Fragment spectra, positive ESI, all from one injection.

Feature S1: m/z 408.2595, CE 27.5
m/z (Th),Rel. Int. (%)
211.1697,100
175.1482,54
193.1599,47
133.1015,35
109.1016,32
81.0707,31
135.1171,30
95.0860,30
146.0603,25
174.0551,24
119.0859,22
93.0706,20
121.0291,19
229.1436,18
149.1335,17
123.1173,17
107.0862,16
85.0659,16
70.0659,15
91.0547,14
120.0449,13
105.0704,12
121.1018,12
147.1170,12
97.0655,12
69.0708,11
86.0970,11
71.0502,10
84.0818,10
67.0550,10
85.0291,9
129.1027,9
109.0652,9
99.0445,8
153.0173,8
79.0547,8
Ion formula C19H38NO8+; adduct and structure open.
Peak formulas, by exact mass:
67.0550 = C5H7+
69.0708 = C5H9+
71.0502 = C4H7O+
79.0547 = C6H7+
81.0707 = C6H9+
85.0291 = C4H5O2+
85.0659 = C5H9O+
91.0547 = C7H7+
93.0706 = C7H9+
95.0860 = C7H11+
97.0655 = C6H9O+
99.0445 = C5H7O2+
105.0704 = C8H9+
107.0862 = C8H11+
109.0652 = C7H9O+
109.1016 = C8H13+
119.0859 = C9H11+
121.0291 = C7H5O2+
121.1018 = C9H13+
123.1173 = C9H15+
133.1015 = C10H13+
135.1171 = C10H15+
147.1170 = C11H15+
149.1335 = C11H17+
174.0551 = C10H8NO2+
175.1482 = C13H19+
193.1599 = C13H21O+
211.1697 = C13H23O2+
229.1436 = C12H21O4+

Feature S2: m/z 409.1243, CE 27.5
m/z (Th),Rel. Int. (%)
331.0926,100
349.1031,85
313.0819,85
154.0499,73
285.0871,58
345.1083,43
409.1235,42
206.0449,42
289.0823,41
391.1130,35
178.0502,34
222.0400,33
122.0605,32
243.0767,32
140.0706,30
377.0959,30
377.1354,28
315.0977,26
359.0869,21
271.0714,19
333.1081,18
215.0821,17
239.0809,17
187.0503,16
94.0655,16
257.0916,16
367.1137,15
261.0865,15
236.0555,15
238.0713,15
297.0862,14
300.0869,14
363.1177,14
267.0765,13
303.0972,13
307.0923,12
Best ion formula, uncertain: C18H21N2O9+.
Peak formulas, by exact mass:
94.0655 = C6H8N+
122.0605 = C7H8NO+
140.0706 = C7H10NO2+
154.0499 = C7H8NO3+
178.0502 = C9H8NO3+
187.0503 = C10H7N2O2+
206.0449 = C10H8NO4+
215.0821 = C12H11N2O2+
222.0400 = C10H8NO5+
236.0555 = C11H10NO5+
238.0713 = C11H12NO5+
239.0809 = C14H11N2O2+
243.0767 = C13H11N2O3+
257.0916 = C14H13N2O3+
261.0865 = C13H13N2O4+
267.0765 = C15H11N2O3+
271.0714 = C14H11N2O4+
285.0871 = C15H13N2O4+
289.0823 = C14H13N2O5+
300.0869 = C16H14NO5+
303.0972 = C15H15N2O5+
307.0923 = C14H15N2O6+
313.0819 = C16H13N2O5+
315.0977 = C16H15N2O5+
331.0926 = C16H15N2O6+
333.1081 = C16H17N2O6+
345.1083 = C17H17N2O6+
349.1031 = C16H17N2O7+
359.0869 = C17H15N2O7+
367.1137 = C16H19N2O8+
391.1130 = C18H19N2O8+
409.1235 = precursor

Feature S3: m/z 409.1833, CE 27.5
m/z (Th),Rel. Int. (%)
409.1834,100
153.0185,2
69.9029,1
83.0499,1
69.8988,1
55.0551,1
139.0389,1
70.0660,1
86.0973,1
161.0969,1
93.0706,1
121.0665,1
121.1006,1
Not annotated.

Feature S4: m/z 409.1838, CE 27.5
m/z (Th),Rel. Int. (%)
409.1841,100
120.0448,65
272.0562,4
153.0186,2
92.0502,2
Unassigned.

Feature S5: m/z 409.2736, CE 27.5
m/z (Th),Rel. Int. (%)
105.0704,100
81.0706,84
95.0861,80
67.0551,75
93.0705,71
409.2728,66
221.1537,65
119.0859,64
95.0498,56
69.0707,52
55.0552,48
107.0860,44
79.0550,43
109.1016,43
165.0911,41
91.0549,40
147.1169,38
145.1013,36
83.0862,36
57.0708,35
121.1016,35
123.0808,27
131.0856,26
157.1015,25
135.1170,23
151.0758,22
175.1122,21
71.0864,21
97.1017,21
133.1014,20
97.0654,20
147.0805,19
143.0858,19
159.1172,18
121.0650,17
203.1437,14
Ion formula C27H37O3+; adduct and structure open.
Peak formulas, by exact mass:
55.0552 = C4H7+
57.0708 = C4H9+
67.0551 = C5H7+
69.0707 = C5H9+
71.0864 = C5H11+
79.0550 = C6H7+
81.0706 = C6H9+
83.0862 = C6H11+
91.0549 = C7H7+
93.0705 = C7H9+
95.0498 = C6H7O+
95.0861 = C7H11+
97.0654 = C6H9O+
97.1017 = C7H13+
105.0704 = C8H9+
107.0860 = C8H11+
109.1016 = C8H13+
119.0859 = C9H11+
121.0650 = C8H9O+
121.1016 = C9H13+
123.0808 = C8H11O+
131.0856 = C10H11+
133.1014 = C10H13+
135.1170 = C10H15+
143.0858 = C11H11+
145.1013 = C11H13+
147.0805 = C10H11O+
147.1169 = C11H15+
151.0758 = C9H11O2+
157.1015 = C12H13+
159.1172 = C12H15+
165.0911 = C10H13O2+
175.1122 = C12H15O+
203.1437 = C14H19O+
221.1537 = C14H21O2+
409.2728 = precursor

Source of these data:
Organism listed for the study: Calliandra haematocephala
Instrument: Q Exactive
Project: Reference metabolome of Calliandra haematocephala, several tissues, redundant spectra removed
